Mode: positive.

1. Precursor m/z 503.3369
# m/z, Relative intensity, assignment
59.0495, 91, C3H7O+
73.0287, 111, C3H5O2+
89.0598, 529, 
93.0702, 73, C7H9+
95.0856, 97, C7H11+
99.0442, 87, C5H7O2+
107.0856, 103, C8H11+
109.0649, 73, C7H9O+
109.1012, 84, C8H13+
119.0857, 85, C9H11+
121.1014, 86, C9H13+
125.0960, 103, C8H13O+
133.0859, 308, 
133.1008, 96, C10H13+
149.0961, 93, C10H13O+
159.1169, 71, C12H15+
265.1423, 84, C15H21O4+
503.3379, 999, C30H47O6+ (precursor)
Composition C30H47O6+; not identified further. Estimated probability 0.98. Elutes at 3.0 min.

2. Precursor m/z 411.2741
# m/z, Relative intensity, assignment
59.0496, 470, C3H7O+
71.0494, 314, C4H7O+
81.0700, 176, C6H9+
85.0649, 481, C5H9O+
93.0699, 278, C7H9+
95.0492, 191, C6H7O+
95.0855, 192, C7H11+
99.0440, 400, C5H7O2+
107.0855, 593, C8H11+
109.0648, 272, C7H9O+
123.0804, 278, C8H11O+
125.0961, 999, C8H13O+
127.1116, 186, C8H15O+
133.1011, 194, C10H13+
135.0804, 179, C9H11O+
143.1067, 401, C8H15O2+
153.0911, 221, C9H13O2+
223.1311, 244, 
Composition C23H39O6+; not identified further. Another ion of the same compound would help confirm this. Estimated probability 0.93. Elutes at 3.0 min.

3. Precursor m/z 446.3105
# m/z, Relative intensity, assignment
59.0496, 956, C3H7O+
71.0494, 396, C4H7O+
83.0492, 473, C5H7O+
85.0648, 457, C5H9O+
93.0699, 313, C7H9+
95.0492, 313, C6H7O+
95.0854, 308, C7H11+
99.0440, 712, C5H7O2+
107.0856, 593, C8H11+
109.0648, 338, C7H9O+
109.1012, 519, C8H13+
123.0804, 453, C8H11O+
125.0961, 999, C8H13O+
127.0753, 293, C7H11O2+
127.1117, 350, C8H15O+
143.1067, 473, C8H15O2+
151.1118, 287, C10H15O+
393.2636, 422, C23H37O5+
Ion C23H44NO7+, likely [M+NH4]+ of C23H40O7; structure open. Estimated probability 0.92. Elutes at 3.0 min.

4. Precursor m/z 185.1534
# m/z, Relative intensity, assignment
55.0547, 399, C4H7+
57.0704, 232, C4H9+
67.0546, 148, C5H7+
69.0702, 777, C5H9+
81.0700, 305, C6H9+
83.0856, 831, C6H11+
84.9598, 144, 
93.0699, 460, C7H9+
95.0855, 223, C7H11+
97.0648, 260, C6H9O+
97.1012, 325, C7H13+
107.0855, 475, C8H11+
109.1012, 189, C8H13+
111.0804, 249, C7H11O+
121.1011, 320, C9H13+
125.0962, 164, C8H13O+
149.1326, 999, C11H17+
167.1431, 403, C11H19O+
Composition C11H21O2+; not identified further. Estimated probability 1.00. Elutes at 3.1 min.

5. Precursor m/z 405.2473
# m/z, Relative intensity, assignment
55.0547, 345, C4H7+
59.0496, 511, C3H7O+
67.0545, 354, C5H7+
81.0701, 455, C6H9+
85.0650, 354, C5H9O+
93.0699, 434, C7H9+
95.0855, 435, C7H11+
97.1012, 616, C7H13+
99.0441, 458, C5H7O2+
107.0856, 575, C8H11+
109.0650, 378, C7H9O+
109.1011, 394, C8H13+
111.0804, 321, C7H11O+
125.0962, 999, C8H13O+
149.0966, 359, C10H13O+
189.1122, 434, C9H17O4+
245.1381, 452, C12H21O5+
387.2390, 332, C20H35O7+
Ion C20H37O8+, likely [M+H]+ of C20H36O8; structure open. Estimated probability 0.79. Elutes at 3.1 min.

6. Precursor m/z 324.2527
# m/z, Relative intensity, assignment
80.0496, 47, C5H6N+
93.0698, 21, C7H9+
95.0855, 29, C7H11+
99.0441, 20, C5H7O2+
99.0804, 21, C6H11O+
107.0855, 25, C8H11+
109.1011, 25, C8H13+
121.1012, 16, 
123.0805, 19, C8H11O+
125.0960, 22, C8H13O+
133.1012, 18, 
149.0597, 25, C9H9O2+
192.1381, 41, C12H18NO+
264.2319, 24, C17H30NO+
292.2267, 463, C18H30NO2+
293.2304, 47, 
306.2426, 17, 
324.2530, 999, C19H34NO3+ (precursor)
Composition C19H34NO3+; not identified further. Estimated probability 0.98. Elutes at 3.1 min.

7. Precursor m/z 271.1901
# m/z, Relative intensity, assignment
55.0547, 77, C4H7+
59.0496, 999, C3H7O+
67.0546, 63, C5H7+
69.0702, 139, C5H9+
81.0700, 143, C6H9+
83.0856, 109, C6H11+
91.0542, 73, C7H7+
93.0699, 310, C7H9+
95.0855, 115, C7H11+
97.1012, 109, C7H13+
107.0855, 69, C8H11+
109.1012, 83, C8H13+
111.1168, 61, C8H15+
119.0855, 59, C9H11+
121.1010, 70, C9H13+
133.1012, 85, C10H13+
217.1952, 90, 
235.2059, 71, 
Ion C15H27O4+, likely [M+H]+ of C15H26O4; structure open. Estimated probability 0.92. Elutes at 3.3 min.

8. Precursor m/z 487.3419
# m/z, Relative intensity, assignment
73.0287, 345, C3H5O2+
89.0597, 250, 
95.0854, 121, C7H11+
99.0441, 107, C5H7O2+
107.0855, 120, C8H11+
109.0648, 73, C7H9O+
109.1012, 99, C8H13+
119.0855, 103, C9H11+
121.1009, 108, C9H13+
123.0803, 73, C8H11O+
125.0961, 95, C8H13O+
133.0859, 141, 
133.1009, 82, C10H13+
135.1167, 77, C10H15+
159.1165, 72, C12H15+
173.1323, 81, C13H17+
265.1426, 91, C15H21O4+
487.3419, 999, C30H47O5+ (precursor)
Composition C30H47O5+; not identified further. Estimated probability 0.99. Elutes at 3.4 min.

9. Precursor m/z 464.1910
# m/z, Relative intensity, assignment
89.0597, 182, C4H9O2+
95.0856, 31, 
105.0335, 117, C7H5O+
107.0855, 48, C8H11+
121.1012, 30, 
125.0960, 50, C8H13O+
149.0234, 510, C8H5O3+
149.0598, 999, C9H9O2+
150.0632, 46, 
193.0860, 214, C11H13O3+
237.0760, 32, 
Ion C23H30NO9+, likely [M+NH4]+ of C23H26O9; structure open. Likely class: Benzene and substituted derivatives. Estimated probability 0.97. Elutes at 3.4 min.
Chance of each structure for C23H26O9 [M+NH4]+: 0.23 O=C(OCCOCCOC(=O)c1ccccc1C(=O)OCCOCCO)c1ccccc1 (in silico); 0.77 not listed

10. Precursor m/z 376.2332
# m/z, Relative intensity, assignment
81.0700, 66, C6H9+
93.0699, 97, C7H9+
95.0855, 87, C7H11+
99.0440, 64, C5H7O2+
107.0855, 74, C8H11+
111.0805, 411, C7H11O+
119.0855, 56, C9H11+
123.0804, 93, C8H11O+
125.0598, 79, C7H9O2+
125.0962, 93, C8H13O+
137.0961, 73, C9H13O+
139.0754, 185, C8H11O2+
155.1067, 132, C9H15O2+
157.0860, 999, C8H13O3+
165.0910, 270, C10H13O2+
167.1068, 99, C10H15O2+
183.1016, 926, C10H15O3+
213.1118, 62, C11H17O4+
Ion C18H34NO7+, likely [M+NH4]+ of C18H30O7; structure open. Estimated probability 0.99. Elutes at 3.5 min.

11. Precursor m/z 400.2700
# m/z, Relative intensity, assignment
67.0547, 108, C5H7+
73.0286, 999, C3H5O2+
81.0700, 172, C6H9+
89.0597, 936, 
93.0698, 161, C7H9+
95.0491, 123, C6H7O+
95.0856, 206, C7H11+
99.0440, 229, C5H7O2+
107.0855, 228, C8H11+
109.0649, 133, C7H9O+
109.1013, 191, C8H13+
121.1013, 110, C9H13+
125.0960, 242, C8H13O+
133.0859, 400, 
133.1010, 129, C10H13+
135.0804, 153, C9H11O+
159.1173, 110, C12H15+
365.2319, 179, C21H33O5+
Ion C21H38NO6+, likely [M+NH4]+ of C21H34O6; structure open. Estimated probability 0.96. Elutes at 3.5 min.

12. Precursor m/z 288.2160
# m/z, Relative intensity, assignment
55.0547, 245, C4H7+
57.0703, 483, C4H9+
69.0702, 352, C5H9+
71.0858, 451, C5H11+
81.0700, 479, C6H9+
83.0856, 391, C6H11+
88.0756, 405, C4H10NO+
93.0698, 468, C7H9+
95.0857, 497, C7H11+
102.0551, 287, C4H8NO2+
106.0862, 999, C4H12NO2+
107.0855, 294, C8H11+
109.1013, 314, C8H13+
116.0706, 771, C5H10NO2+
118.1227, 366, C6H16NO+
119.0854, 253, C9H11+
125.0958, 339, C8H13O+
133.1010, 259, C10H13+
Composition C15H30NO4+; not identified further. Estimated probability 0.90. Elutes at 3.5 min.

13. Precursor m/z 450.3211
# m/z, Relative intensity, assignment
76.0395, 258, C2H6NO2+
81.0700, 96, C6H9+
95.0855, 107, C7H11+
107.0855, 120, C8H11+
109.1012, 93, C8H13+
121.1011, 81, C9H13+
133.1010, 92, C10H13+
135.1168, 124, C10H15+
147.1168, 106, C11H15+
158.0813, 119, C7H12NO3+
161.1326, 106, C12H17+
211.1482, 86, C16H19+
215.1795, 147, C16H23+
229.1588, 104, C16H21O+
321.2571, 216, C24H33+
339.2684, 351, C24H35O+
414.3004, 999, C26H40NO3+
415.3038, 125, 
Glycoursodeoxycholic acid, CC(CCC(=O)NCC(=O)O)C1CCC2C3C(O)CC4CC(O)CCC4(C)C3CCC12C or a close isomer (C26H43NO5, [M+H]+). Estimated probability 0.96. Elutes at 3.6 min.
Chance of each structure for C26H43NO5 [M+H]+: 0.30 glycodeoxycholic acid, CC(CCC(=O)NCC(=O)O)C1CCC2C3CCC4CC(O)CCC4(C)C3CC(O)C12C; 0.11 Glycoursodeoxycholic acid, CC(CCC(=O)NCC(=O)O)C1CCC2C3C(O)CC4CC(O)CCC4(C)C3CCC12C; 0.59 not listed

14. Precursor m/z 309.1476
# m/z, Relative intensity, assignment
67.0546, 243, C5H7+
71.0858, 344, C5H11+
93.0698, 293, C7H9+
99.0804, 286, C6H11O+
105.0698, 250, C8H9+
107.0491, 547, C7H7O+
107.0855, 251, C8H11+
125.0961, 228, C8H13O+
133.0647, 602, C9H9O+
137.0597, 743, C8H9O2+
147.0440, 226, C9H7O2+
147.0804, 232, C10H11O+
161.0598, 409, C10H9O2+
162.0675, 722, C10H10O2+•
235.0753, 503, C16H11O2+
267.1013, 256, C17H15O3+
277.2156, 485, 
309.1474, 999, C20H21O3+ (precursor)
Composition C20H21O3+; not identified further. Estimated probability 0.98. Elutes at 3.6 min.

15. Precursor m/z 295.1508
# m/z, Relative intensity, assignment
69.0702, 115, C5H9+
81.0700, 104, C6H9+
93.0699, 95, C7H9+
95.0855, 149, C7H11+
99.0441, 66, C5H7O2+
99.0804, 40, C6H11O+
107.0855, 131, C8H11+
109.1013, 75, C8H13+
121.1012, 193, C9H13+
123.0805, 89, C8H11O+
125.0961, 102, C8H13O+
135.1168, 77, C10H15+
137.1324, 42, C10H17+
139.1117, 44, C9H15O+
149.1324, 83, C11H17+
177.1638, 286, C13H21+
277.2154, 50, 
295.1510, 999, C14H24NaO5+ (precursor)
Composition C14H24NaO5+; not identified further. Another ion of the same compound would help confirm this. Estimated probability 0.94. Elutes at 3.6 min.

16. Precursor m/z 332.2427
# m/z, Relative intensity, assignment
67.0545, 209, C5H7+
81.0700, 503, C6H9+
95.0855, 560, C7H11+
97.1012, 181, C7H13+
109.1012, 413, C8H13+
121.1012, 337, C9H13+
123.1168, 188, C9H15+
125.0962, 177, C8H13O+
135.1168, 359, C10H15+
139.0754, 249, C8H11O2+
149.0597, 238, C9H9O2+
201.1638, 960, C15H21+
203.1796, 182, C15H23+
219.1746, 936, C15H23O+
237.1849, 314, C15H25O2+
247.1693, 177, C16H23O2+
251.2004, 999, C16H27O2+
265.1796, 299, C16H25O3+
Ion C17H34NO5+, likely [M+NH4]+ of C17H30O5; structure open. Estimated probability 0.98. Elutes at 3.7 min.

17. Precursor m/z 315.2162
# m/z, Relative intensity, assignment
67.0546, 346, C5H7+
81.0700, 717, C6H9+
93.0698, 258, C7H9+
95.0855, 755, C7H11+
97.1012, 223, C7H13+
107.0855, 257, C8H11+
109.1012, 534, C8H13+
119.0855, 237, C9H11+
121.1012, 484, C9H13+
125.0962, 213, C8H13O+
135.1167, 453, C10H15+
139.0754, 417, C8H11O2+
149.0598, 871, C9H9O2+
201.1637, 999, C15H21+
219.1744, 807, C15H23O+
237.1848, 211, C15H25O2+
251.2005, 548, C16H27O2+
265.1790, 238, C16H25O3+
Ion C17H31O5+, likely [M+H]+ of C17H30O5; structure open. Estimated probability 0.96. Elutes at 3.7 min.

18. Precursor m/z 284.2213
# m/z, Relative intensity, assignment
67.0545, 32, C5H7+
69.0702, 40, C5H9+
73.0287, 166, C3H5O2+
81.0700, 41, C6H9+
89.0597, 411, 
95.0855, 46, C7H11+
100.1120, 39, C6H14N+
109.1012, 35, C8H13+
114.1276, 67, C7H16N+
133.0859, 223, 
168.1384, 47, C10H18NO+
177.1122, 34, 
238.2164, 188, C15H28NO+
239.1487, 159, 
256.2269, 676, C15H30NO2+
257.2301, 53, 
266.2111, 273, C16H28NO2+
284.2216, 999, C16H30NO3+ (precursor)
Composition C16H30NO3+; not identified further. Estimated probability 0.97. Elutes at 3.8 min.

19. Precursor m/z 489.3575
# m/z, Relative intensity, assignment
95.0855, 170, 
107.0855, 212, C8H11+
119.0856, 284, C9H11+
121.1012, 152, C9H13+
131.0854, 171, C10H11+
133.1011, 193, C10H13+
145.1011, 152, C11H13+
147.1168, 441, C11H15+
159.1167, 172, C12H15+
177.1637, 155, C13H21+
187.1481, 390, C14H19+
189.1637, 529, C14H21+
201.1637, 999, C15H21+
205.1587, 716, C14H21O+
207.1744, 152, C14H23O+
407.3312, 259, C29H43O+
425.3427, 156, C29H45O2+
453.3363, 161, 
Formula C30H48O5, ion [M+H]+. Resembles euscaphic acid (C1C=C2C3C(C(=O)O)(CCC(C)C3(C)O)CCC2(C)C2(C)CCC3C(C)(C)C(O)C(O)CC3(C)C12) but not peak for peak; possibly an isomer. The spectrum does not separate it from arjunic acid (CC1(C)CCC2(C(=O)O)CCC3(C)C(=CCC4C5(C)CC(O)C(O)C(C)(C)C5CCC43C)C2C1O). Elutes at 3.8 min.

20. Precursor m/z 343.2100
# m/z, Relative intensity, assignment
67.0546, 300, C5H7+
71.0858, 297, C5H11+
81.0700, 393, C6H9+
83.0856, 250, C6H11+
87.0441, 555, C4H7O2+
89.0597, 999, C4H9O2+
93.0699, 365, C7H9+
95.0855, 633, C7H11+
99.0804, 345, C6H11O+
107.0856, 281, C8H11+
109.1012, 488, C8H13+
121.1011, 346, C9H13+
123.0802, 251, C8H11O+
125.0960, 367, C8H13O+
133.0859, 574, C6H13O3+
163.0755, 267, C10H11O2+
193.1224, 272, C12H17O2+
327.2015, 285, 
Ion C18H31O6+, likely [M+H]+ of C18H30O6; structure open. Estimated probability 0.91. Elutes at 3.9 min.

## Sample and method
Source given for the study: environmental samples
Acquired on: Q Exactive
Preparation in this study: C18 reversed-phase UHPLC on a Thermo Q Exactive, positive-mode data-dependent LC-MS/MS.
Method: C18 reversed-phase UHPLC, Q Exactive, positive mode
Study: EMP 500 Metabolomics
